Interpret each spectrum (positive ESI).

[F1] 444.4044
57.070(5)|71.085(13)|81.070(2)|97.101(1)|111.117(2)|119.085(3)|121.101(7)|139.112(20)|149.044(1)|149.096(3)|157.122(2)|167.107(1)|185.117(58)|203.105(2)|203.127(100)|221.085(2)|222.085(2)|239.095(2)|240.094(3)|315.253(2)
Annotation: Ion C26H54NO4+, likely [M+NH4]+ of C26H50O4; structure open. Eluted at 817 s.
Peak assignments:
  57.070 C4H9+
  71.085 C5H11+
  121.101 C9H13+
  139.112 C9H15O+
  185.117 C10H17O3+
  203.127 C10H19O4+
Structure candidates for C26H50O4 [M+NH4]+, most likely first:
  bis (2ethylhexyl) sebacate, CCCCC(CC)COC(=O)CCCCCCCCC(=O)OCC(CC)CCCC (0.22)
  Dioctyl sebacate, CCCCCCCCOC(=O)CCCCCCCCC(=O)OCCCCCCCC (0.08)
  something else (0.70)

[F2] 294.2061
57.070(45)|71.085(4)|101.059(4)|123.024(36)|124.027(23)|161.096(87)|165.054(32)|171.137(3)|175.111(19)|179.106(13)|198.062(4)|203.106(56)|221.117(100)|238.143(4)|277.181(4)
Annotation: The ion is C17H28NO3+. Eluted at 819 s.
Peak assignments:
  57.070 C4H9+
  101.059 C5H9O2+
  161.096 C11H13O+
  165.054 C9H9O3+
  175.111 C12H15O+
  179.106 C11H15O2+
  221.117 C13H17O3+ (loss of C4H11N)
  238.143 C13H20NO3+ (loss of C4H8)

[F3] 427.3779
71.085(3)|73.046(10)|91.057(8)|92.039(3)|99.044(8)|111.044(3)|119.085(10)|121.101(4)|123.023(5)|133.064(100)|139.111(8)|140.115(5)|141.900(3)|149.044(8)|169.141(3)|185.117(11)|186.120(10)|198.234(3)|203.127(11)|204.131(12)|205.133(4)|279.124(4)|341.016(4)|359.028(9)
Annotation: Ion C26H51O4+, likely [M+H]+ of C26H50O4; structure open. Class: Fatty Acyls. Eluted at 819 s.
Peak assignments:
  99.044 C5H7O2+
  119.085 C9H11+
  121.101 C9H13+
  133.064 C9H9O+
  139.111 C9H15O+
  185.117 C10H17O3+
  203.127 C10H19O4+
Structure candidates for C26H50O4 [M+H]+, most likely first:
  Dioctyl sebacate, CCCCCCCCOC(=O)CCCCCCCCC(=O)OCCCCCCCC (0.15)
  bis (2ethylhexyl) sebacate, CCCCC(CC)COC(=O)CCCCCCCCC(=O)OCC(CC)CCCC (0.05)
  something else (0.80)

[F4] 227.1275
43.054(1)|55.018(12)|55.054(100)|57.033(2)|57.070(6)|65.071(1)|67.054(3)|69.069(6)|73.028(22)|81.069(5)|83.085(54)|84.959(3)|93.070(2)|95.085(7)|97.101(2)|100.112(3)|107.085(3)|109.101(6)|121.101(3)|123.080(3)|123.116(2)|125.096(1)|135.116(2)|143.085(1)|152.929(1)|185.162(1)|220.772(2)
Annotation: Ion C12H19O4+, likely [M+H]+ of C12H18O4; structure open. Eluted at 822 s.
Peak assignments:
  55.018 C3H3O+
  55.054 C4H7+
  57.070 C4H9+
  69.069 C5H9+
  73.028 C3H5O2+
  81.069 C6H9+
  83.085 C6H11+
  95.085 C7H11+
  109.101 C8H13+
Structure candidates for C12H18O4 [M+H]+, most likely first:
  1,6-Bis(acryloyloxy)hexane, C=CC(=O)OCCCCCCOC(=O)C=C (0.48)
  (3-methyl-5-prop-2-enoyloxypentyl) prop-2-enoate, C=CC(=O)OCCC(C)CCOC(=O)C=C (0.07)
  2-prop-2-enoyloxyhexyl prop-2-enoate, C=CC(=O)OCC(CCCC)OC(=O)C=C (0.04)
  5-prop-2-enoyloxyhexyl prop-2-enoate, C=CC(=O)OCCCCC(C)OC(=O)C=C (0.04)
  something else (0.37)

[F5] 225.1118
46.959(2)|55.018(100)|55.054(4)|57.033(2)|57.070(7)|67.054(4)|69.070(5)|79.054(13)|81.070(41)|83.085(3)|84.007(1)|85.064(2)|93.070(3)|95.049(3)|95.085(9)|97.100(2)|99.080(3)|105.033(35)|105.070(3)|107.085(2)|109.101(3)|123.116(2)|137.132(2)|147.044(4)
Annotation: Ion C12H17O4+, likely [M+H]+ of C12H16O4; structure open. Eluted at 822 s.
Peak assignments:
  55.018 C3H3O+
  55.054 C4H7+
  57.070 C4H9+
  69.070 C5H9+
  79.054 C6H7+
  81.070 C6H9+
  95.085 C7H11+
  105.033 C7H5O+
  147.044 C9H7O2+ (loss of C3H10O2)
Structure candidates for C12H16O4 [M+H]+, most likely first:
  (2-prop-2-enoyloxycyclohexyl) prop-2-enoate, C=CC(=O)OC1CCCCC1OC(=O)C=C (0.08)
  (4-prop-2-enoyloxycyclohexyl) prop-2-enoate, C=CC(=O)OC1CCC(OC(=O)C=C)CC1 (0.08)
  (3-prop-2-enoyloxycyclohexyl) prop-2-enoate, C=CC(=O)OC1CCCC(OC(=O)C=C)C1 (0.03)
  something else (0.81)

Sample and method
Species: Homo sapiens
Mass spectrometer: Orbitrap Eclipse
This injection: material: plasma (NIST SRM 1950 reference material)
Dataset: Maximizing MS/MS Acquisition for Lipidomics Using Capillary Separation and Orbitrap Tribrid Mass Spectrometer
Tags: lipidomics, nanoLC, tribrid instrument
MassIVE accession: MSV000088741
